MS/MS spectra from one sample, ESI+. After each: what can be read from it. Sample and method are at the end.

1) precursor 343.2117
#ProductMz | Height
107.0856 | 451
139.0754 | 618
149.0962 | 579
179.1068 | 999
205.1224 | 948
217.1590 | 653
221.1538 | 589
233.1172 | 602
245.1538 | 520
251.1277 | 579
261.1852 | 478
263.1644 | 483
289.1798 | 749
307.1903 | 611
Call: Likely formula C18H30O6 ([M+H]+, ion C18H31O6+). Confidence 0.91. Elutes at 5.7 min.
Peaks: 107.0856 C8H11+; 139.0754 C8H11O2+; 149.0962 C10H13O+; 179.1068 C11H15O2+; 217.1590 C15H21O+; 221.1538 C14H21O2+; 245.1538 C16H21O2+ (loss of C2H10O4); 261.1852 C17H25O2+ (loss of CH6O4); 263.1644 C16H23O3+ (loss of C2H8O3); 289.1798 C18H25O3+ (loss of 3 H2O); 307.1903 C18H27O4+ (loss of 2 H2O)

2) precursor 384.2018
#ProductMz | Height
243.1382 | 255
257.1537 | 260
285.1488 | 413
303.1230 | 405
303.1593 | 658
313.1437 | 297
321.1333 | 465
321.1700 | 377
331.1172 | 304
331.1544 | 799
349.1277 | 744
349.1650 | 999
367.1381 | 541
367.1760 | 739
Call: Likely formula C19H26O7 ([M+NH4]+, ion C19H30NO7+). Confidence 0.97. Elutes at 5.7 min.
Peaks: 243.1382 C16H19O2+; 257.1537 C17H21O2+; 285.1488 C18H21O3+ (loss of CH9NO4); 303.1230 C17H19O5+ (loss of C2H11NO2); 303.1593 C18H23O4+ (loss of CH7NO3); 313.1437 C19H21O4+ (loss of H9NO3); 321.1333 C17H21O6+ (loss of C2H9NO); 321.1700 C18H25O5+ (loss of CH5NO2); 331.1544 C19H23O5+ (loss of 2 H2O + NH3); 349.1650 C19H25O6+ (loss of H2O + NH3); 367.1760 C19H27O7+ (loss of NH3)

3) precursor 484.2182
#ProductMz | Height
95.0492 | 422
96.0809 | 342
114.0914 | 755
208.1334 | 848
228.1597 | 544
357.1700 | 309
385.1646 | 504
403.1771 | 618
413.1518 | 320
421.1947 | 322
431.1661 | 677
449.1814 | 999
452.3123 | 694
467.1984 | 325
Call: Composition C23H34NO10+; not identified further. Confidence 0.97. Elutes at 5.7 min.
Peaks: 95.0492 C6H7O+; 208.1334 C12H18NO2+; 228.1597 C12H22NO3+; 357.1700 C21H25O5+; 385.1646 C22H25O6+ (loss of CH9NO4); 403.1771 C22H27O7+ (loss of CH7NO3); 421.1947 C18H31NO10+•; 449.1814 C23H29O9+ (loss of H2O + NH3)

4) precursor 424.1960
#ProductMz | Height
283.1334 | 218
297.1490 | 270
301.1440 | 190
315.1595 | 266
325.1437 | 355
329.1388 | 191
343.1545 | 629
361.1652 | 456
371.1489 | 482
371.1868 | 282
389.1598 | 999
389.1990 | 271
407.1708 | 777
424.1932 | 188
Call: Likely formula C21H26O8 ([M+NH4]+, ion C21H30NO8+). Confidence 0.93. Elutes at 5.7 min.
Peaks: 283.1334 C18H19O3+; 297.1490 C19H21O3+; 301.1440 C18H21O4+; 315.1595 C19H23O4+; 325.1437 C20H21O4+ (loss of CH9NO4); 329.1388 C19H21O5+ (loss of C2H9NO3); 343.1545 C20H23O5+ (loss of CH7NO3); 361.1652 C20H25O6+ (loss of CH5NO2); 371.1489 C21H23O6+ (loss of 2 H2O + NH3); 389.1598 C21H25O7+ (loss of H2O + NH3); 407.1708 C21H27O8+ (loss of NH3); 424.1932 C21H30NO8+ (precursor)

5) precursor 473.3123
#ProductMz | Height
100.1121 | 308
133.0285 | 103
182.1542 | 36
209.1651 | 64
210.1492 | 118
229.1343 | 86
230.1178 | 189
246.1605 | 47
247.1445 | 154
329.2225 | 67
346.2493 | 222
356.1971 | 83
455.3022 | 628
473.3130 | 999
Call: Likely formula C26H40N4O4 ([M+H]+, ion C26H41N4O4+). Confidence 0.98. Elutes at 5.8 min.
Peaks: 100.1121 C6H14N+; 133.0285 C8H5O2+; 182.1542 C11H20NO+; 209.1651 C12H21N2O+; 210.1492 C12H20NO2+; 229.1343 C14H17N2O+; 230.1178 C14H16NO2+; 246.1605 C14H20N3O+; 247.1445 C14H19N2O2+; 329.2225 C20H29N2O2+; 346.2493 C20H32N3O2+; 356.1971 C20H26N3O3+; 455.3022 C26H39N4O3+ (loss of H2O); 473.3130 C26H41N4O4+ (precursor)

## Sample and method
Source given for the study: environmental samples
Mass spectrometer: Q Exactive
Preparation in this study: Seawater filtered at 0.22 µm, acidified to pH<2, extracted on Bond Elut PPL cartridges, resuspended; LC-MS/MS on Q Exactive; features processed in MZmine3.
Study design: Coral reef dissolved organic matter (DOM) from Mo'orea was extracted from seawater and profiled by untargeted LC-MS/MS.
Setting: coral reef, Mo'orea
Method: Q Exactive LC-MS/MS, PPL extract
Material: seawater DOM (PPL extract)
Dataset: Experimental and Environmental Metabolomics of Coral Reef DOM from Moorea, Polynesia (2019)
